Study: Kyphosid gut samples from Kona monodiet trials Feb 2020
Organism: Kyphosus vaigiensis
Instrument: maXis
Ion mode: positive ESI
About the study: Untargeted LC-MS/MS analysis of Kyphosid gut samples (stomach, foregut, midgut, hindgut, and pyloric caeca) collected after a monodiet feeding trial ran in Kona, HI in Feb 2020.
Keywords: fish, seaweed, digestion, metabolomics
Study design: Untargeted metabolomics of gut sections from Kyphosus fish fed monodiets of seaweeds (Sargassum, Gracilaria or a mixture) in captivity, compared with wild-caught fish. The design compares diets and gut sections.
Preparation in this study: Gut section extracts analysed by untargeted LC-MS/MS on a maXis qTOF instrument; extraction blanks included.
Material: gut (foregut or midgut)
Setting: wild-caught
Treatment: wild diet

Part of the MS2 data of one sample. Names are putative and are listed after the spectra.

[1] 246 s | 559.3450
  m=86.098 h=77
  m=129.102 h=10 [C6H13N2O+]
  m=145.060 h=12 [C5H9N2O3+]
  m=159.092 h=30 [C10H11N2+]
  m=171.113 h=46 [C8H15N2O2+]
  m=173.129 h=26 [C8H17N2O2+]
  m=183.112 h=11 [C9H15N2O2+]
  m=184.072 h=10 [C7H10N3O3+]
  m=199.182 h=12
  m=200.140 h=16 [C9H18N3O2+]
  m=201.123 h=19 [C9H17N2O3+]
  m=202.082 h=19 [C7H12N3O4+]
  m=212.140 h=10 [C10H18N3O2+]
  m=215.138 h=12 [C10H19N2O3+]
  m=228.135 h=56 [C10H18N3O3+]
  m=240.135 h=13 [C11H18N3O3+]
  m=245.187 h=17 [C12H25N2O3+]
  m=269.160 h=32
  m=287.172 h=50 [C12H23N4O4+]
  m=297.156 h=100 [C13H21N4O4+]
  m=298.159 h=12
  m=315.166 h=73 [C13H23N4O5+]
  m=319.114 h=17 [C12H19N2O8+]
  m=382.245 h=16
  m=400.256 h=29 [C18H34N5O5+]
  m=410.240 h=15 [C19H32N5O5+]
  m=428.252 h=12
  m=559.346 h=22 [C25H47N6O8+ precursor]
[2] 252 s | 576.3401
  m=86.097 h=12 [C5H12N+]
  m=120.081 h=31 [C8H10N+]
  m=143.117 h=4 [C7H15N2O+]
  m=147.114 h=5
  m=159.091 h=10 [C10H11N2+]
  m=173.128 h=14
  m=186.121 h=8
  m=187.110 h=6
  m=187.145 h=15 [C9H19N2O2+]
  m=197.128 h=6 [C10H17N2O2+]
  m=201.123 h=20 [C9H17N2O3+]
  m=202.125 h=5
  m=214.117 h=5
  m=215.139 h=12 [C10H19N2O3+]
  m=217.118 h=100 [C9H17N2O4+]
  m=218.120 h=18
  m=219.149 h=4
  m=227.173 h=5
  m=229.117 h=12 [C8H15N5O3+•]
  m=229.154 h=8
  m=233.165 h=36 [C14H21N2O+]
  m=234.167 h=11
  m=243.139 h=5 [C16H19O2+]
  m=247.073 h=4
  m=261.160 h=44 [C15H21N2O2+]
  m=262.162 h=6
  m=263.138 h=5
  m=316.188 h=12
[3] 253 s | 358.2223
  m=85.029 h=100 [C4H5O2+]
  m=86.033 h=7
  m=86.098 h=15
  m=91.055 h=14 [C7H7+]
  m=105.070 h=8 [C8H9+]
  m=107.085 h=13 [C8H11+]
  m=109.102 h=17 [C8H13+]
  m=117.072 h=5
  m=123.117 h=11 [C9H15+]
  m=133.101 h=92 [C10H13+]
  m=134.105 h=11
  m=137.059 h=6 [C8H9O2+]
  m=143.087 h=4
  m=144.102 h=23 [C7H14NO2+]
  m=151.112 h=74 [C10H15O+]
  m=152.116 h=7
  m=157.050 h=11 [C7H9O4+]
  m=161.096 h=44 [C11H13O+]
  m=162.100 h=6
  m=179.106 h=38 [C11H15O2+]
  m=197.117 h=28 [C11H17O3+]
  m=198.120 h=6
  m=199.181 h=5
  m=215.128 h=29 [C11H19O4+]
  m=216.125 h=4
  m=281.138 h=30 [C15H21O5+ (loss of C3H11NO)]
  m=299.146 h=8
  m=358.223 h=71 [C18H32NO6+ precursor]
[4] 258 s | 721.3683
  m=84.081 h=5 [C5H10N+]
  m=86.098 h=6
  m=120.081 h=60 [C8H10N+]
  m=129.103 h=100 [C6H13N2O+]
  m=130.106 h=7
  m=169.095 h=5
  m=186.124 h=95 [C8H16N3O2+]
  m=187.127 h=8
  m=188.071 h=7 [C11H10NO2+]
  m=205.098 h=6 [C11H13N2O2+]
  m=219.112 h=6
  m=229.117 h=5
  m=229.157 h=8
  m=257.160 h=17 [C9H19N7O2+•]
  m=261.124 h=80 [C14H17N2O3+]
  m=262.126 h=19
  m=276.134 h=6 [C14H18N3O3+]
  m=304.169 h=7
  m=332.159 h=39
  m=333.164 h=13
  m=333.192 h=28
  m=389.182 h=17 [C19H25N4O5+]
  m=390.212 h=22 [C18H32NO8+]
  m=391.219 h=10 [C16H31N4O7+]
  m=404.231 h=7
  m=461.249 h=8
  m=535.282 h=6 [C31H39N2O6+]
  m=721.366 h=100 [C36H49N8O8+ precursor]
[5] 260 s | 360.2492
  m=84.045 h=7 [C4H6NO+]
  m=86.097 h=42 [C5H12N+]
  m=95.086 h=5 [C7H11+]
  m=101.071 h=16 [C4H9N2O+]
  m=120.081 h=17 [C8H10N+]
  m=142.125 h=14
  m=143.117 h=14 [C7H15N2O+]
  m=146.117 h=21 [C7H16NO2+]
  m=153.128 h=9 [C10H17O+]
  m=187.144 h=100 [C9H19N2O2+]
  m=188.143 h=7 [C13H18N+]
  m=270.117 h=7
[6] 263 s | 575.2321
  m=86.097 h=4
  m=115.050 h=2
  m=120.080 h=2
  m=132.103 h=2
  m=155.081 h=1
  m=159.092 h=3
  m=187.085 h=3
  m=188.071 h=3
  m=188.100 h=1
  m=195.063 h=5 [C8H12NaO4+]
  m=199.182 h=2
  m=201.089 h=2
  m=201.124 h=2
  m=205.096 h=7
  m=213.073 h=11 [C8H14NaO5+]
  m=213.163 h=2
  m=215.140 h=2
  m=219.112 h=1
  m=227.174 h=2
  m=229.154 h=2
  m=243.134 h=3
  m=246.125 h=7
  m=274.121 h=3
  m=275.121 h=1
  m=299.110 h=100 [C12H20NaO7+]
  m=300.112 h=14
  m=302.149 h=41 [C16H23NaO4+•]
  m=303.153 h=9
[7] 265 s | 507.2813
  m=86.097 h=47 [C5H12N+]
  m=104.053 h=4
  m=110.071 h=6 [C5H8N3+]
  m=120.081 h=100 [C8H10N+]
  m=132.102 h=6 [C6H14NO2+]
  m=136.076 h=8 [C8H10NO+]
  m=171.114 h=5 [C8H15N2O2+]
  m=183.112 h=8 [C9H15N2O2+]
  m=187.108 h=6 [C8H15N2O3+]
  m=201.123 h=14 [C9H17N2O3+]
  m=202.127 h=6
  m=205.092 h=4
  m=215.135 h=5
  m=217.094 h=6 [C7H13N4O4+]
  m=217.137 h=12
  m=229.122 h=6 [C15H17O2+]
  m=229.154 h=12 [C11H21N2O3+]
  m=233.164 h=66
  m=234.170 h=10
  m=235.110 h=11 [C15H13N3+•]
  m=247.129 h=15 [C10H19N2O5+]
  m=261.158 h=9
  m=263.102 h=27
  m=263.135 h=15 [C9H19N4O5+]
  m=264.112 h=7
  m=302.148 h=8
  m=376.182 h=12
  m=394.190 h=5
[8] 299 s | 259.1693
  m=91.055 h=11 [C7H7+]
  m=105.071 h=29 [C8H9+]
  m=115.054 h=5 [C9H7+]
  m=117.071 h=24 [C9H9+]
  m=119.085 h=14 [C9H11+]
  m=128.061 h=11 [C10H8+•]
  m=129.071 h=21 [C10H9+]
  m=130.078 h=15 [C10H10+•]
  m=131.086 h=34 [C10H11+]
  m=133.102 h=6 [C10H13+]
  m=142.078 h=13 [C11H10+•]
  m=143.086 h=42 [C11H11+]
  m=144.092 h=13
  m=145.101 h=100 [C11H13+]
  m=146.105 h=13
  m=155.086 h=5 [C12H11+]
  m=156.094 h=18 [C12H12+•]
  m=157.101 h=48 [C12H13+]
  m=158.108 h=15
  m=159.116 h=33 [C12H15+]
  m=169.100 h=18
  m=171.116 h=46 [C13H15+ (loss of C4H8O2)]
  m=172.120 h=6
  m=185.131 h=11
  m=186.141 h=7
  m=197.131 h=9
  m=199.148 h=16 [C15H19+ (loss of C2H4O2)]
  m=259.169 h=17 [C17H23O2+ precursor]
[9] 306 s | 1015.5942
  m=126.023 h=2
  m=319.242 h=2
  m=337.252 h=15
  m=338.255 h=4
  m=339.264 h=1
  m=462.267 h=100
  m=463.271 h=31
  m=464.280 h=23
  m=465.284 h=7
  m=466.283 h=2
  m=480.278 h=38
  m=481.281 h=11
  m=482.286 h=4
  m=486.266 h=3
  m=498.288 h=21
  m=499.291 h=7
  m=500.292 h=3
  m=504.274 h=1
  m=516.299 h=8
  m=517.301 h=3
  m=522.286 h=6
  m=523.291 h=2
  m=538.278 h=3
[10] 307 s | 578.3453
  m=86.098 h=3
  m=104.107 h=37 [C5H14NO+]
  m=105.110 h=2
  m=125.000 h=5 [C2H6O4P+]
  m=184.073 h=100 [C5H15NO4P+]
  m=185.077 h=8
  m=186.077 h=2
  m=258.111 h=4
  m=275.235 h=2
  m=303.232 h=5 [C20H31O2+]
  m=304.235 h=1
  m=377.267 h=1
  m=401.228 h=2
  m=520.239 h=2
  m=538.251 h=6
  m=539.253 h=2
  m=542.329 h=4
  m=543.329 h=1
  m=556.261 h=6
  m=557.264 h=2
  m=560.335 h=45 [C28H51NO8P+ (loss of H2O)]
  m=561.339 h=15
  m=562.340 h=2
  m=578.345 h=11 [C28H53NO9P+ precursor]
[11] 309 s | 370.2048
  m=93.071 h=19
  m=105.070 h=13 [C8H9+]
  m=107.086 h=31 [C8H11+]
  m=109.102 h=15 [C8H13+]
  m=119.085 h=19 [C9H11+]
  m=121.102 h=38 [C9H13+]
  m=126.022 h=100 [C2H8NO3S+]
  m=133.102 h=21 [C10H13+]
  m=135.117 h=23 [C10H15+]
  m=145.102 h=20 [C11H13+]
  m=147.116 h=33 [C11H15+]
  m=149.096 h=14 [C10H13O+]
  m=149.132 h=80 [C11H17+]
  m=157.101 h=20 [C12H13+]
  m=159.115 h=23
  m=161.132 h=19 [C12H17+]
  m=163.111 h=14
  m=171.117 h=23 [C13H15+]
  m=173.135 h=14
  m=185.132 h=16 [C14H17+]
  m=201.162 h=14
  m=203.145 h=14
  m=203.179 h=24 [C15H23+]
  m=208.064 h=25 [C7H14NO4S+]
  m=213.165 h=25
  m=227.180 h=25 [C17H23+]
  m=245.188 h=23
  m=355.263 h=48
[12] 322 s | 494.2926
  m=107.086 h=10 [C8H11+]
  m=109.101 h=15 [C8H13+]
  m=119.086 h=11 [C9H11+]
  m=121.103 h=10
  m=131.086 h=10 [C10H11+]
  m=133.101 h=10 [C10H13+]
  m=135.117 h=15 [C10H15+]
  m=138.022 h=21 [C3H8NO3S+]
  m=145.100 h=12
  m=147.116 h=15
  m=149.132 h=13 [C11H17+]
  m=156.033 h=100 [C3H10NO4S+]
  m=159.116 h=15
  m=161.132 h=22 [C12H17+]
  m=175.118 h=23
  m=175.146 h=13
  m=185.131 h=10
  m=187.149 h=9 [C14H19+]
  m=199.147 h=10
  m=201.164 h=32 [C15H21+]
  m=202.169 h=10
  m=213.163 h=9 [C16H21+]
  m=215.179 h=30 [C16H23+]
  m=229.156 h=10
  m=238.075 h=22 [C8H16NO5S+]
  m=321.259 h=14
  m=339.266 h=23
  m=494.291 h=24 [C27H44NO5S+ precursor]
[13] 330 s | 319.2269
  m=93.070 h=10 [C7H9+]
  m=95.086 h=20 [C7H11+]
  m=105.071 h=35 [C8H9+]
  m=107.085 h=10 [C8H11+]
  m=117.070 h=21 [C9H9+]
  m=119.086 h=15 [C9H11+]
  m=121.101 h=9 [C9H13+]
  m=129.070 h=16 [C10H9+]
  m=130.077 h=16 [C10H10+•]
  m=131.085 h=38 [C10H11+]
  m=133.101 h=23 [C10H13+]
  m=142.078 h=10 [C11H10+•]
  m=143.086 h=27 [C11H11+]
  m=144.092 h=18
  m=145.101 h=100 [C11H13+]
  m=146.104 h=9
  m=157.101 h=42 [C12H13+]
  m=158.107 h=13
  m=159.116 h=54 [C12H15+]
  m=169.100 h=11
  m=171.117 h=32 [C13H15+]
  m=173.132 h=11 [C13H17+]
  m=183.116 h=17
  m=185.133 h=25 [C14H17+]
  m=186.139 h=16
  m=187.146 h=9
  m=199.149 h=10 [C15H19+]
  m=299.199 h=20
[14] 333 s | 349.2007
  m=93.071 h=26 [C7H9+]
  m=95.086 h=65 [C7H11+]
  m=105.071 h=46 [C8H9+]
  m=107.085 h=35 [C8H11+]
  m=109.101 h=30 [C8H13+]
  m=117.069 h=21 [C9H9+]
  m=119.086 h=51 [C9H11+]
  m=121.102 h=19
  m=131.085 h=48 [C10H11+]
  m=133.101 h=56 [C10H13+]
  m=143.086 h=45 [C11H11+]
  m=145.101 h=100 [C11H13+]
  m=147.080 h=32 [C10H11O+]
  m=147.116 h=30 [C11H15+]
  m=149.059 h=18 [C9H9O2+]
  m=157.101 h=45 [C12H13+]
  m=159.117 h=59 [C12H15+]
  m=161.095 h=33
  m=161.134 h=21
  m=163.076 h=21 [C10H11O2+]
  m=171.117 h=48 [C13H15+]
  m=173.132 h=38 [C13H17+]
  m=175.073 h=21
  m=175.148 h=22 [C13H19+]
  m=183.116 h=20
  m=185.132 h=32 [C14H17+]
  m=197.133 h=18 [C15H17+]
  m=243.137 h=21 [C16H19O2+]
[15] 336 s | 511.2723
  m=107.086 h=16 [C8H11+]
  m=133.101 h=12 [C10H13+]
  m=140.037 h=23
  m=141.090 h=11 [C8H13O2+]
  m=145.102 h=24 [C11H13+]
  m=147.116 h=19 [C11H15+]
  m=159.116 h=25
  m=161.132 h=11 [C12H17+]
  m=170.047 h=12
  m=173.132 h=15 [C13H17+]
  m=185.132 h=12 [C14H17+]
  m=187.147 h=20 [C14H19+]
  m=201.162 h=17
  m=211.148 h=13 [C16H19+]
  m=213.162 h=20
  m=215.178 h=14
  m=227.178 h=11
  m=253.192 h=13
  m=305.212 h=19 [C19H29O3+]
  m=319.231 h=10 [C17H35O3S+]
  m=340.226 h=14
  m=392.225 h=15
  m=399.327 h=19
  m=413.305 h=100 [C27H41O3+ (loss of H2O4S)]
  m=414.307 h=30
  m=431.315 h=58 [C27H43O4+ (loss of SO3)]
  m=432.321 h=20
  m=478.298 h=27
[16] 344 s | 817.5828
  m=159.116 h=1
  m=213.165 h=1
  m=245.154 h=3
  m=319.242 h=2
  m=337.252 h=5 [C24H33O+]
  m=338.259 h=1
  m=355.263 h=100 [C24H35O2+]
  m=356.267 h=26
  m=357.271 h=4
  m=373.274 h=60 [C24H37O3+]
  m=374.277 h=15
  m=375.282 h=2
  m=391.283 h=2
[17] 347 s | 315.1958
  m=81.071 h=15
  m=93.069 h=5 [C7H9+]
  m=105.071 h=13
  m=107.088 h=7
  m=109.065 h=13 [C7H9O+]
  m=109.103 h=11
  m=111.044 h=8 [C6H7O2+]
  m=119.085 h=7 [C9H11+]
  m=121.102 h=8
  m=123.083 h=6
  m=131.084 h=7
  m=133.100 h=12
  m=137.059 h=100 [C8H9O2+]
  m=138.063 h=13
  m=143.085 h=5
  m=145.102 h=9 [C11H13+]
  m=147.116 h=12
  m=157.102 h=13 [C12H13+]
  m=161.097 h=8 [C11H13O+]
  m=169.102 h=8 [C13H13+]
  m=171.115 h=7
  m=175.113 h=7 [C12H15O+]
  m=185.098 h=7
  m=185.132 h=6
  m=197.129 h=6
  m=203.179 h=7 [C15H23+]
  m=269.190 h=10 [C19H25O+ (loss of CH2O2)]
  m=277.177 h=9
[18] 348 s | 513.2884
  m=95.086 h=18 [C7H11+]
  m=97.065 h=23 [C6H9O+]
  m=109.102 h=18 [C8H13+]
  m=135.117 h=18 [C10H15+]
  m=147.117 h=17 [C11H15+]
  m=159.117 h=27 [C12H15+]
  m=161.133 h=19 [C12H17+]
  m=173.132 h=19 [C13H17+]
  m=175.149 h=15 [C13H19+]
  m=177.128 h=20 [C12H17O+]
  m=187.148 h=14 [C14H19+]
  m=199.150 h=17
  m=201.164 h=15 [C15H21+]
  m=211.149 h=16 [C16H19+]
  m=253.193 h=21
  m=255.210 h=30 [C19H27+]
  m=271.206 h=19 [C19H27O+]
  m=379.300 h=18
  m=381.315 h=19
  m=395.332 h=19
  m=397.309 h=56
  m=398.314 h=19
  m=399.325 h=40
  m=415.320 h=100 [C27H43O3+ (loss of H2O4S)]
  m=416.326 h=27
  m=417.334 h=35
  m=433.330 h=71 [C27H45O4+ (loss of SO3)]
  m=434.335 h=26
[19] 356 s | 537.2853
  m=116.070 h=1
  m=126.023 h=1
  m=145.103 h=1
  m=146.982 h=1
  m=159.115 h=1
  m=183.117 h=1
  m=184.075 h=3
  m=297.214 h=2
  m=421.306 h=2
  m=439.317 h=16 [C27H44NaO3+ (loss of H2O4S)]
  m=440.320 h=4
  m=441.330 h=1
  m=457.328 h=100 [C27H46NaO4+ (loss of SO3)]
  m=458.333 h=26
  m=459.336 h=6
[20] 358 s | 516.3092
  m=86.097 h=6 [C5H12N+]
  m=88.040 h=5 [C3H6NO2+]
  m=104.108 h=19 [C5H14NO+]
  m=109.103 h=4
  m=125.001 h=7 [C2H6O4P+]
  m=133.103 h=3
  m=144.101 h=6 [C7H14NO2+]
  m=145.102 h=4
  m=147.117 h=3
  m=156.033 h=12
  m=159.116 h=4
  m=161.134 h=4
  m=184.073 h=100 [C5H15NO4P+]
  m=185.075 h=5
  m=187.148 h=3
  m=213.163 h=3
  m=241.192 h=3
  m=255.212 h=4
  m=258.111 h=3
  m=381.315 h=12
  m=382.320 h=3
  m=399.325 h=21
  m=400.329 h=5
  m=417.336 h=11
  m=418.341 h=5
  m=496.308 h=3
  m=498.297 h=5 [C26H45NO6P+ (loss of H2O)]
  m=516.308 h=12 [C26H47NO7P+ precursor]

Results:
1 (559.3450): C25H47N6O8+; most likely C25H46N6O8 as [M+H]+. No structure assigned. Estimated probability 0.95.
2 (576.3401): C29H46N5O7+; most likely C29H45N5O7 as [M+H]+. No structure assigned. Class: Polypeptides.
Ranked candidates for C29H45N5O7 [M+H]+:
  0.09 CCC(C)C(NC(=O)C(N)Cc1ccccc1)C(=O)NC(C(=O)N1CCCC1C(=O)NC(C(=O)O)C(C)O)C(C)C (in silico)
  0.03 CC(C)CC(NC(=O)C(N)Cc1ccccc1)C(=O)NC(C(=O)N1CCCC1C(=O)NC(C(=O)O)C(C)O)C(C)C (in silico)
  0.88 other
3 (358.2223): Level 3: CAR 11:2;O2 | C18H31NO6 | [M+H]+.
4 (721.3683): C36H49N8O8+; most likely C36H48N8O8 as [M+H]+. No structure assigned.
5 (360.2492): C17H34N3O5+; most likely C17H33N3O5 as [M+H]+. No structure assigned. Class: Polypeptides.
6 (575.2321): Ion formula C24H40NaO14+; adduct and structure open.
7 (507.2813): C25H39N4O7+; most likely C25H38N4O7 as [M+H]+. No structure assigned. Class: Polypeptides. Estimated probability 0.98.
8 (259.1693): Ion formula C17H23O2+; adduct and structure open.
9 (1015.5942): No confident match or formula.
10 (578.3453): C28H53NO9P+; most likely C28H52NO9P as [M+H]+. No structure assigned. Class: Glycerophospholipids.
11 (370.2048): Ion formula C19H32NO4S+; adduct and structure open.
12 (494.2926): C27H44NO5S+; most likely C27H47NO7S as [M+H-2H2O]+. No structure assigned. Class: Steroids and steroid derivatives. Estimated probability 0.94.
Ranked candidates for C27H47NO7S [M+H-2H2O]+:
  0.11 CC(CCC(=O)NC(CO)CS(=O)(=O)O)C1CCC2C3C(O)CC4CC(O)CCC4(C)C3CCC12C (in silico)
  0.08 CC(CCC(=O)NCC(O)CS(=O)(=O)O)C1CCC2C3C(O)CC4CC(O)CCC4(C)C3CCC12C (in silico)
  0.04 CC(CCC(=O)NC(CO)CS(=O)(=O)O)C1CCC2C3CCC4CC(O)CCC4(C)C3CC(O)C12C
  0.77 other
13 (319.2269): C20H31O3+; most likely C20H30O3 as [M+H]+. No structure assigned. Estimated probability 0.80.
14 (349.2007): C20H29O5+; most likely C20H28O5 as [M+H]+. No structure assigned. Estimated probability 0.91.
15 (511.2723): Ion formula C27H43O7S+; adduct and structure open.
16 (817.5828): Ion formula C48H81O10+; adduct and structure open. Class: Steroids and steroid derivatives.
Ranked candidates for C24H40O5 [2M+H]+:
  0.30 cholic acid, CC(CCC(=O)O)C1CCC2C3C(O)CC4CC(O)CCC4(C)C3CC(O)C12C
  0.70 other
17 (315.1958): Ion formula C20H27O3+; adduct and structure open.
18 (513.2884): Ion formula C27H45O7S+; adduct and structure open. Class: Steroids and steroid derivatives.
19 (537.2853): C27H46NaO7S+; most likely C27H46O7S as [M+Na]+. No structure assigned. Class: Steroids and steroid derivatives.
20 (516.3092): Lipid: LPC 18:4 (C26H46NO7P, [M+H]+).
